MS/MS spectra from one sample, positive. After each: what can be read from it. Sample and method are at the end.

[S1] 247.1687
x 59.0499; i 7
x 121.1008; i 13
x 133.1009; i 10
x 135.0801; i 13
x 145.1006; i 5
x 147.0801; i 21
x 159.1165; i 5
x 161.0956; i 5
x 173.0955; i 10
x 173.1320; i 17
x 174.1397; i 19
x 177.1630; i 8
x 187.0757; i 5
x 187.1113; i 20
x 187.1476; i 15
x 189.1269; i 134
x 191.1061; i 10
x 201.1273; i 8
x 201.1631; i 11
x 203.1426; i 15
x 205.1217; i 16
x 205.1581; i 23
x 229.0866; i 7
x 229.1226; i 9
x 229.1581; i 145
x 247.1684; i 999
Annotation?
Ion formula C16H23O2+; adduct and structure open. Elutes at 5.7 min.
Peak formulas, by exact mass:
247.1684 precursor
229.1581 C16H21O+ (loss of H2O)
205.1581 C14H21O+ (loss of C2H2O)
205.1217 C13H17O2+ (loss of C3H6)
203.1426 C14H19O+ (loss of C2H4O)
201.1631 C15H21+ (loss of CH2O2)
201.1273 C14H17O+ (loss of C2H6O)
191.1061 C12H15O2+ (loss of C4H8)
189.1269 C13H17O+ (loss of C3H6O)
187.1476 C14H19+ (loss of C2H4O2)
187.1113 C13H15O+ (loss of C3H8O)
177.1630 C13H21+ (loss of C3H2O2)
174.1397 C13H18+•
173.1320 C13H17+ (loss of C3H6O2)
173.0955 C12H13O+ (loss of C4H10O)
147.0801 C10H11O+ (loss of C6H12O)
135.0801 C9H11O+ (loss of C7H12O)
133.1009 C10H13+ (loss of C6H10O2)
121.1008 C9H13+ (loss of C7H10O2)
59.0499 C3H7O+ (loss of C13H16O)

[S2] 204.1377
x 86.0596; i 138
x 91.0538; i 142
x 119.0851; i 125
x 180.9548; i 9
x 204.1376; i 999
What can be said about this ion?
Ion formula C13H18NO+; adduct and structure open. Elutes at 5.8 min.
Ranked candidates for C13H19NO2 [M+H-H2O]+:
4-(1-phenylpropan-2-ylamino)butanoic acid, CC(Cc1ccccc1)NCCCC(=O)O (in silico), p=0.11
something else, p=0.89
Peak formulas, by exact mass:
204.1376 precursor
119.0851 C9H11+ (loss of C4H7NO)
91.0538 C7H7+ (loss of C6H11NO)
86.0596 C4H8NO+ (loss of C9H10)

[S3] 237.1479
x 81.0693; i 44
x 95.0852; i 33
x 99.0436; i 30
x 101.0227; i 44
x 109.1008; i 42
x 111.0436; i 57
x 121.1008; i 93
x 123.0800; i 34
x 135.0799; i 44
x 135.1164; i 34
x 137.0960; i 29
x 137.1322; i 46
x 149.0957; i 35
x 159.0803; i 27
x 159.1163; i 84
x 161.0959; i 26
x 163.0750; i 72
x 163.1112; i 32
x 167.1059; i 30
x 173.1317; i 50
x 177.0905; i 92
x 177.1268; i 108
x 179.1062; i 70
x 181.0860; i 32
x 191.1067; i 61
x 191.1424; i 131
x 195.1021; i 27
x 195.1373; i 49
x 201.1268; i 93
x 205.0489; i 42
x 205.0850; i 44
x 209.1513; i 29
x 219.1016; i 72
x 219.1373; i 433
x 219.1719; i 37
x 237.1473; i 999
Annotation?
Ion formula C14H21O3+; adduct and structure open. Elutes at 6.1 min.
Peak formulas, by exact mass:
237.1473 precursor
219.1373 C14H19O2+ (loss of H2O)
201.1268 C14H17O+ (loss of 2 H2O)
195.1373 C12H19O2+ (loss of C2H2O)
191.1424 C13H19O+ (loss of CH2O2)
191.1067 C12H15O2+ (loss of C2H6O)
181.0860 C10H13O3+ (loss of C4H8)
179.1062 C11H15O2+ (loss of C3H6O)
177.1268 C12H17O+ (loss of C2H4O2)
177.0905 C11H13O2+ (loss of C3H8O)
173.1317 C13H17+ (loss of CH2O2 + H2O)
167.1059 C10H15O2+ (loss of C4H6O)
163.1112 C11H15O+ (loss of C3H6O2)
163.0750 C10H11O2+ (loss of C4H10O)
161.0959 C11H13O+ (loss of C3H8O2)
159.1163 C12H15+ (loss of C2H6O3)
159.0803 C11H11O+ (loss of C3H10O2)
149.0957 C10H13O+ (loss of C4H8O2)
137.1322 C10H17+ (loss of C4H4O3)
137.0960 C9H13O+ (loss of C5H8O2)
135.1164 C10H15+ (loss of C4H6O3)
135.0799 C9H11O+ (loss of C5H10O2)
123.0800 C8H11O+ (loss of C6H10O2)
121.1008 C9H13+ (loss of C5H8O3)
111.0436 C6H7O2+ (loss of C8H14O)
109.1008 C8H13+ (loss of C6H8O3)
101.0227 C4H5O3+ (loss of C10H16)
99.0436 C5H7O2+ (loss of C9H14O)
95.0852 C7H11+ (loss of C7H10O3)
81.0693 C6H9+ (loss of C8H12O3)

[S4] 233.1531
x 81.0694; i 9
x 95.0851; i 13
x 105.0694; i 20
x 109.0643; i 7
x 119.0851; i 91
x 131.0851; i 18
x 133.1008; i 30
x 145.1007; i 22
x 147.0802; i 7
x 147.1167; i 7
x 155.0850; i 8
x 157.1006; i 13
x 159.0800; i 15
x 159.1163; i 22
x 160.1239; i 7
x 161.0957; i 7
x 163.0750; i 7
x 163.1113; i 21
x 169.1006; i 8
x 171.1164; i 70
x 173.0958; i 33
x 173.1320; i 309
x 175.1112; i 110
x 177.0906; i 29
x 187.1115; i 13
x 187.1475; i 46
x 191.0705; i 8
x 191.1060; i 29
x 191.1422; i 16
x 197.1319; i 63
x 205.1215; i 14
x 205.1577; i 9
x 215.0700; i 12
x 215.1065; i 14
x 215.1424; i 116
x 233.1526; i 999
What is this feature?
Ion formula C15H21O2+; adduct and structure open. Elutes at 6.2 min.
Peak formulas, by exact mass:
233.1526 precursor
215.1424 C15H19O+ (loss of H2O)
205.1215 C13H17O2+ (loss of C2H4)
197.1319 C15H17+ (loss of 2 H2O)
191.1422 C13H19O+ (loss of C2H2O)
191.1060 C12H15O2+ (loss of C3H6)
187.1475 C14H19+ (loss of CH2O2)
187.1115 C13H15O+ (loss of C2H6O)
177.0906 C11H13O2+ (loss of C4H8)
175.1112 C12H15O+ (loss of C3H6O)
173.1320 C13H17+ (loss of C2H4O2)
173.0958 C12H13O+ (loss of C3H8O)
171.1164 C13H15+ (loss of C2H6O2)
163.1113 C11H15O+ (loss of C4H6O)
159.1163 C12H15+ (loss of C3H6O2)
159.0800 C11H11O+ (loss of C4H10O)
157.1006 C12H13+ (loss of C3H8O2)
145.1007 C11H13+ (loss of C4H8O2)
133.1008 C10H13+ (loss of C5H8O2)
131.0851 C10H11+ (loss of C5H10O2)
119.0851 C9H11+ (loss of C6H10O2)
105.0694 C8H9+ (loss of C7H12O2)
95.0851 C7H11+ (loss of C8H10O2)

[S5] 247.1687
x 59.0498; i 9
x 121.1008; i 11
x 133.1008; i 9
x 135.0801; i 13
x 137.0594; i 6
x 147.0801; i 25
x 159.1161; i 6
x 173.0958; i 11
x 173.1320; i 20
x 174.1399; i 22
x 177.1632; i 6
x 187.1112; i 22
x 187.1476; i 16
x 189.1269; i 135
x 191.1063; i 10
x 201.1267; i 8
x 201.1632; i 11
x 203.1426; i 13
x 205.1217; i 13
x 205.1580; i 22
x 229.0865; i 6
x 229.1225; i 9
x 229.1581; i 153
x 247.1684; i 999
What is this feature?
Ion formula C16H23O2+; adduct and structure open. Elutes at 6.2 min.
Peak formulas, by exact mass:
247.1684 precursor
229.1581 C16H21O+ (loss of H2O)
205.1580 C14H21O+ (loss of C2H2O)
205.1217 C13H17O2+ (loss of C3H6)
203.1426 C14H19O+ (loss of C2H4O)
201.1632 C15H21+ (loss of CH2O2)
201.1267 C14H17O+ (loss of C2H6O)
191.1063 C12H15O2+ (loss of C4H8)
189.1269 C13H17O+ (loss of C3H6O)
187.1476 C14H19+ (loss of C2H4O2)
187.1112 C13H15O+ (loss of C3H8O)
177.1632 C13H21+ (loss of C3H2O2)
174.1399 C13H18+•
173.1320 C13H17+ (loss of C3H6O2)
173.0958 C12H13O+ (loss of C4H10O)
147.0801 C10H11O+ (loss of C6H12O)
135.0801 C9H11O+ (loss of C7H12O)
133.1008 C10H13+ (loss of C6H10O2)
121.1008 C9H13+ (loss of C7H10O2)
59.0498 C3H7O+ (loss of C13H16O)

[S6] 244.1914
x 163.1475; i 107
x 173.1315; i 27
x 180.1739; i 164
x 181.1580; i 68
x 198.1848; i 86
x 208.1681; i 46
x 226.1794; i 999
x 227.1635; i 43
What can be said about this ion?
No confident match or formula. Elutes at 6.4 min.

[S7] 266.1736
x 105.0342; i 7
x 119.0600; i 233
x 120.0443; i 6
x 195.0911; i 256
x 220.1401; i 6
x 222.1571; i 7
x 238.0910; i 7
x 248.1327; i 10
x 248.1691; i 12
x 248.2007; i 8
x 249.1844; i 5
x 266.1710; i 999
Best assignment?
Unknown. Elutes at 6.4 min.

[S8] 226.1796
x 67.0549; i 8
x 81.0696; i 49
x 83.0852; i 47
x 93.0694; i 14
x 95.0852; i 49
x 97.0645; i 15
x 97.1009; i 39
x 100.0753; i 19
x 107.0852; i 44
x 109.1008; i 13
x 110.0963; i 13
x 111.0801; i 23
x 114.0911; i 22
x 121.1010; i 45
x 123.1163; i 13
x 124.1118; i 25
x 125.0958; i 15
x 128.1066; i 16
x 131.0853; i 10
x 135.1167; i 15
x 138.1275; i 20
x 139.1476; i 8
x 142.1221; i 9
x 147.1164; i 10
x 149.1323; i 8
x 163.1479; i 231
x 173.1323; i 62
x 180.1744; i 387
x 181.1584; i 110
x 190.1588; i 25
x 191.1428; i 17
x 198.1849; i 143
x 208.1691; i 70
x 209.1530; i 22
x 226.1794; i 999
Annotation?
Ion formula C13H24NO2+; adduct and structure open. Elutes at 6.4 min.
Peak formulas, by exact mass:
226.1794 precursor
209.1530 C13H21O2+ (loss of NH3)
208.1691 C13H22NO+ (loss of H2O)
198.1849 C12H24NO+ (loss of CO)
191.1428 C13H19O+ (loss of H2O + NH3)
190.1588 C13H20N+ (loss of 2 H2O)
181.1584 C12H21O+ (loss of CH3NO)
180.1744 C12H22N+ (loss of CH2O2)
173.1323 C13H17+ (loss of 2 H2O + NH3)
163.1479 C12H19+ (loss of CH5NO2)
138.1275 C9H16N+ (loss of C4H8O2)
128.1066 C7H14NO+ (loss of C6H10O)
124.1118 C8H14N+ (loss of C5H10O2)
121.1010 C9H13+ (loss of C4H11NO2)
114.0911 C6H12NO+ (loss of C7H12O)
111.0801 C7H11O+ (loss of C6H13NO)
107.0852 C8H11+ (loss of C5H13NO2)
100.0753 C5H10NO+ (loss of C8H14O)
97.1009 C7H13+ (loss of C6H11NO2)
95.0852 C7H11+ (loss of C6H13NO2)
83.0852 C6H11+ (loss of C7H13NO2)
81.0696 C6H9+ (loss of C7H15NO2)

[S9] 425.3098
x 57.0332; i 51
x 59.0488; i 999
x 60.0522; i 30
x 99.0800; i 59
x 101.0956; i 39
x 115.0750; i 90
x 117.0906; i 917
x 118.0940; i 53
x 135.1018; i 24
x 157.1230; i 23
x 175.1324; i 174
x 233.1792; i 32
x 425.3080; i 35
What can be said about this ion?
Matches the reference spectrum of PPG (7). Formula C21H44O8, ion [M+H]+, structure CC(O)COC(C)COC(C)COC(C)COC(C)COC(C)COC(C)CO. Elutes at 6.5 min.
Peak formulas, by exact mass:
425.3080 precursor
175.1324 C9H19O3+
117.0906 C6H13O2+
101.0956 C6H13O+
99.0800 C6H11O+
59.0488 C3H7O+
57.0332 C3H5O+

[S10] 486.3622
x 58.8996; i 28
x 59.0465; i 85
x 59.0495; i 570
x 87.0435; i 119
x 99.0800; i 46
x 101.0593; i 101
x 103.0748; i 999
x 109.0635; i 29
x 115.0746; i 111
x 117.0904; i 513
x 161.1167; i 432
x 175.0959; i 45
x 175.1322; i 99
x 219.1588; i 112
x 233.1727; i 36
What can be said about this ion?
Ion C23H52NO9+, likely [M+NH4]+ of C23H48O9; structure open. Elutes at 6.6 min.
Peak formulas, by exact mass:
219.1588 C11H23O4+
175.1322 C9H19O3+
175.0959 C8H15O4+
161.1167 C8H17O3+
117.0904 C6H13O2+
115.0746 C6H11O2+
103.0748 C5H11O2+
101.0593 C5H9O2+
99.0800 C6H11O+
87.0435 C4H7O2+
59.0495 C3H7O+

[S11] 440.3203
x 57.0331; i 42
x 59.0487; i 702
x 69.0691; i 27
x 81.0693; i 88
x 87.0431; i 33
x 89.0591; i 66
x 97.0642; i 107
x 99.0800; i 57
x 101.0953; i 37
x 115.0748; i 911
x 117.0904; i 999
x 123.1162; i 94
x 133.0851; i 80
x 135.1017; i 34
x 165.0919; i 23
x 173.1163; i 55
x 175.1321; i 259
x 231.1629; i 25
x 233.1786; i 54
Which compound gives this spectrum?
Ion C21H46NO8+, likely [M+NH4]+ of C21H42O8; structure open. Elutes at 6.7 min.
Ranked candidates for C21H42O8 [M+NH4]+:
CC(O)COC(C)COC(C)COC(C)COC(C)COC(C)COCC1CO1 (in silico), p=0.10
CC(=O)COC(C)COC(C)COC(C)COC(C)COC(C)COC(C)CO (in silico), p=0.03
something else, p=0.87
Peak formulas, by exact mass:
175.1321 C9H19O3+
173.1163 C9H17O3+
133.0851 C6H13O3+
123.1162 C9H15+
117.0904 C6H13O2+
115.0748 C6H11O2+
99.0800 C6H11O+
97.0642 C6H9O+
89.0591 C4H9O2+
81.0693 C6H9+
59.0487 C3H7O+
57.0331 C3H5O+

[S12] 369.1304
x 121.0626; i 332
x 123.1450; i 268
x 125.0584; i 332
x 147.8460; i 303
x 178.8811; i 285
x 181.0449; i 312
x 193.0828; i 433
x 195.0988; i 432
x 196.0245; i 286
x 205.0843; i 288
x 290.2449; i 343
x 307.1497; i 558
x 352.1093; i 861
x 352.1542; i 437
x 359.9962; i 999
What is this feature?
No annotation. Elutes at 6.7 min.

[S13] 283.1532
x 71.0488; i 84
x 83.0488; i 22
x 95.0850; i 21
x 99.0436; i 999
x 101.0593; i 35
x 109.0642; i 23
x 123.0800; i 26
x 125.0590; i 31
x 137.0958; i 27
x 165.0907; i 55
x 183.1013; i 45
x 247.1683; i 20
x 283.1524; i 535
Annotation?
Ion formula C15H23O5+; adduct and structure open. Elutes at 6.8 min.
Ranked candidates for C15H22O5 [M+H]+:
artemisinin, CC1CCC2C(C)C(=O)OC3OC4(C)CCC1C32OO4, p=0.08
2,5,8,11,14-Pentadecanepentone, CC(=O)CCC(=O)CCC(=O)CCC(=O)CCC(C)=O, p=0.05
something else, p=0.87
Peak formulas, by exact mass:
283.1524 precursor
183.1013 C10H15O3+ (loss of C5H8O2)
165.0907 C10H13O2+ (loss of C5H10O3)
99.0436 C5H7O2+ (loss of C10H16O3)
71.0488 C4H7O+

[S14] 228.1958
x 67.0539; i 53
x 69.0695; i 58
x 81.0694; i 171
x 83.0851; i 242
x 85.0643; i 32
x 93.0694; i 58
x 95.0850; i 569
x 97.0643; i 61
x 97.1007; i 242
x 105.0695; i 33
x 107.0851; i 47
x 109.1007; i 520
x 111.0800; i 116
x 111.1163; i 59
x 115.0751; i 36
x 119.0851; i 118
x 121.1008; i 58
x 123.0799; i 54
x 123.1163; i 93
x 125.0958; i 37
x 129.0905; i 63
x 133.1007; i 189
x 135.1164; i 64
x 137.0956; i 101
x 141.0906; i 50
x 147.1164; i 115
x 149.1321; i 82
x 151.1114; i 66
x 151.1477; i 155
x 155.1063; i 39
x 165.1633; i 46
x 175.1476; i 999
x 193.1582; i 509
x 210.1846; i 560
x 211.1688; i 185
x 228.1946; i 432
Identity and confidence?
Ion formula C13H26NO2+; adduct and structure open. Elutes at 7.1 min.
Peak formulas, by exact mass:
228.1946 precursor
211.1688 C13H23O2+ (loss of NH3)
210.1846 C13H24NO+ (loss of H2O)
193.1582 C13H21O+ (loss of H2O + NH3)
175.1476 C13H19+ (loss of 2 H2O + NH3)
165.1633 C12H21+ (loss of CH5NO2)
151.1477 C11H19+ (loss of C2H7NO2)
151.1114 C10H15O+ (loss of C3H11NO)
149.1321 C11H17+ (loss of C2H9NO2)
147.1164 C11H15+ (loss of C2H11NO2)
141.0906 C8H13O2+ (loss of C5H13N)
135.1164 C10H15+ (loss of C3H11NO2)
133.1007 C10H13+ (loss of C3H13NO2)
129.0905 C7H13O2+ (loss of C6H13N)
123.1163 C9H15+ (loss of C4H11NO2)
123.0799 C8H11O+ (loss of C5H15NO)
121.1008 C9H13+ (loss of C4H13NO2)
119.0851 C9H11+ (loss of C4H15NO2)
111.1163 C8H15+ (loss of C5H11NO2)
111.0800 C7H11O+ (loss of C6H15NO)
109.1007 C8H13+ (loss of C5H13NO2)
107.0851 C8H11+ (loss of C5H15NO2)
97.1007 C7H13+ (loss of C6H13NO2)
97.0643 C6H9O+ (loss of C7H17NO)
95.0850 C7H11+ (loss of C6H15NO2)
93.0694 C7H9+ (loss of C6H17NO2)
83.0851 C6H11+ (loss of C7H15NO2)
81.0694 C6H9+ (loss of C7H17NO2)
69.0695 C5H9+ (loss of C8H17NO2)
67.0539 C5H7+ (loss of C8H19NO2)

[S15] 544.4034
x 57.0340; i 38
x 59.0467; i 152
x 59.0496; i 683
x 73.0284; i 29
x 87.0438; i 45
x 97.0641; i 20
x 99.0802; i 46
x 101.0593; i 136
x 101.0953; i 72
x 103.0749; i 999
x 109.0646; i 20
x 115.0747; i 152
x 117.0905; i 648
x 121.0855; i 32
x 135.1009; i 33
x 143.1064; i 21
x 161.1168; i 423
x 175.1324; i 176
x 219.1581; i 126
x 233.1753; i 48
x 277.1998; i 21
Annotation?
Ion C26H58NO10+, likely [M+NH4]+ of C26H54O10; structure open. Elutes at 7.2 min.
Peak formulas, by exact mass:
219.1581 C11H23O4+
175.1324 C9H19O3+
161.1168 C8H17O3+
117.0905 C6H13O2+
115.0747 C6H11O2+
103.0749 C5H11O2+
101.0953 C6H13O+
101.0593 C5H9O2+
99.0802 C6H11O+
87.0438 C4H7O2+
59.0496 C3H7O+

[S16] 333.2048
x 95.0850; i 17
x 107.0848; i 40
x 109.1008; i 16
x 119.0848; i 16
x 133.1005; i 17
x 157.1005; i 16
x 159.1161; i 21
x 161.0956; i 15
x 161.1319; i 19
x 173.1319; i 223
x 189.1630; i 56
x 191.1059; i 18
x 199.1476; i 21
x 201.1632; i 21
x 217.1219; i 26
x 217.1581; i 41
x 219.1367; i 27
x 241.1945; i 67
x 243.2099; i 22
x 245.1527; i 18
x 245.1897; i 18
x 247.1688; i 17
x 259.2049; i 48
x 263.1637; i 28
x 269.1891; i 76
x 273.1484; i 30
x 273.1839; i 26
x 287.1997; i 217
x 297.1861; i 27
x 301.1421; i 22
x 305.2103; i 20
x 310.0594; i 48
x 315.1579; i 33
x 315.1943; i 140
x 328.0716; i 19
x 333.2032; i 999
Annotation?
Ion C20H29O4+, likely [M+H]+ of C20H28O4; structure open. Elutes at 7.5 min.
Peak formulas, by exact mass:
333.2032 precursor
315.1943 C20H27O3+ (loss of H2O)
305.2103 C19H29O3+ (loss of CO)
287.1997 C19H27O2+ (loss of CH2O2)
273.1839 C18H25O2+ (loss of C2H4O2)
273.1484 C17H21O3+ (loss of C3H8O)
269.1891 C19H25O+ (loss of CH2O2 + H2O)
263.1637 C16H23O3+ (loss of C4H6O)
259.2049 C18H27O+ (loss of C2H2O3)
247.1688 C16H23O2+ (loss of C4H6O2)
245.1897 C17H25O+ (loss of C3H4O3)
245.1527 C16H21O2+ (loss of C4H8O2)
243.2099 C18H27+ (loss of C2H2O4)
241.1945 C18H25+ (loss of C2H4O4)
219.1367 C14H19O2+ (loss of C6H10O2)
217.1581 C15H21O+ (loss of C5H8O3)
217.1219 C14H17O2+ (loss of C6H12O2)
201.1632 C15H21+ (loss of C5H8O4)
199.1476 C15H19+ (loss of C5H10O4)
191.1059 C12H15O2+ (loss of C8H14O2)
189.1630 C14H21+ (loss of C6H8O4)
173.1319 C13H17+ (loss of C7H12O4)
161.1319 C12H17+ (loss of C8H12O4)
161.0956 C11H13O+ (loss of C9H16O3)
159.1161 C12H15+ (loss of C8H14O4)
157.1005 C12H13+ (loss of C8H16O4)
133.1005 C10H13+
119.0848 C9H11+
109.1008 C8H13+
107.0848 C8H11+
95.0850 C7H11+

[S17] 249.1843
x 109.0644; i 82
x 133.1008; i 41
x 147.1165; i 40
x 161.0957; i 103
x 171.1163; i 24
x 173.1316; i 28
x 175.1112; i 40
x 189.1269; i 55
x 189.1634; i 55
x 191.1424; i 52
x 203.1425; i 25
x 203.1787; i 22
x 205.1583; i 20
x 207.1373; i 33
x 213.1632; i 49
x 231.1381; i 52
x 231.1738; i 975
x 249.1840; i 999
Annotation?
Ion formula C16H25O2+; adduct and structure open. Elutes at 7.9 min.
Peak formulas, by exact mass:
249.1840 precursor
231.1738 C16H23O+ (loss of H2O)
213.1632 C16H21+ (loss of 2 H2O)
191.1424 C13H19O+ (loss of C3H6O)
189.1634 C14H21+ (loss of C2H4O2)
189.1269 C13H17O+ (loss of C3H8O)
175.1112 C12H15O+ (loss of C4H10O)
161.0957 C11H13O+ (loss of C5H12O)
147.1165 C11H15+ (loss of C5H10O2)
133.1008 C10H13+ (loss of C6H12O2)
109.0644 C7H9O+ (loss of C9H16O)

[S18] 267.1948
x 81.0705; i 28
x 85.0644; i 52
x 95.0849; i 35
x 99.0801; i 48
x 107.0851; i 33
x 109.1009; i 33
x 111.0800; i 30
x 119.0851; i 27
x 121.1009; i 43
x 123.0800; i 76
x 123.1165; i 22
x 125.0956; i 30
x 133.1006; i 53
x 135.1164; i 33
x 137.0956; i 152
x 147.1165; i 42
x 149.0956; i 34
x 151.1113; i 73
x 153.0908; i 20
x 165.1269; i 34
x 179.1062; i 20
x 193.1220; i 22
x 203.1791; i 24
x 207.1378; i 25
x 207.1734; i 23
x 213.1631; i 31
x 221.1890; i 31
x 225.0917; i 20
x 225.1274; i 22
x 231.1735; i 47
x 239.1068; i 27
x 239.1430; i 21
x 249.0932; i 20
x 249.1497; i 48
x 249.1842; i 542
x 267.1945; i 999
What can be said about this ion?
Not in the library, but it fragments like FA 18:2;O offset by -30.0470 = -C2H6. So [M+H]+ of C16H26O3. The formula is firmer than the structure. Elutes at 8.1 min.
Peak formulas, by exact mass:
267.1945 precursor
249.1842 C16H25O2+ (loss of H2O)
231.1735 C16H23O+ (loss of 2 H2O)
221.1890 C15H25O+ (loss of CH2O2)
213.1631 C16H21+ (loss of 3 H2O)
203.1791 C15H23+ (loss of CH2O2 + H2O)
193.1220 C12H17O2+ (loss of C4H10O)
179.1062 C11H15O2+ (loss of C5H12O)
165.1269 C11H17O+ (loss of C5H10O2)
151.1113 C10H15O+ (loss of C6H12O2)
149.0956 C10H13O+ (loss of C6H14O2)
147.1165 C11H15+ (loss of C5H12O3)
137.0956 C9H13O+ (loss of C7H14O2)
135.1164 C10H15+ (loss of C6H12O3)
133.1006 C10H13+ (loss of C6H14O3)
123.1165 C9H15+ (loss of C7H12O3)
123.0800 C8H11O+ (loss of C8H16O2)
121.1009 C9H13+ (loss of C7H14O3)
119.0851 C9H11+ (loss of C7H16O3)
111.0800 C7H11O+ (loss of C9H16O2)
109.1009 C8H13+ (loss of C8H14O3)
107.0851 C8H11+ (loss of C8H16O3)
99.0801 C6H11O+ (loss of C10H16O2)
95.0849 C7H11+ (loss of C9H16O3)
81.0705 C6H9+ (loss of C10H18O3)

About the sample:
Source given for the study: environmental samples
MS platform: LTQ Orbitrap Elite
Latitude and longitude as deposited: 32.58 N, 117.13 W
Method: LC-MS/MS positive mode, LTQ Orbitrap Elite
Setting: coastal air
Material: aerosol
Site: Imperial Beach
Title: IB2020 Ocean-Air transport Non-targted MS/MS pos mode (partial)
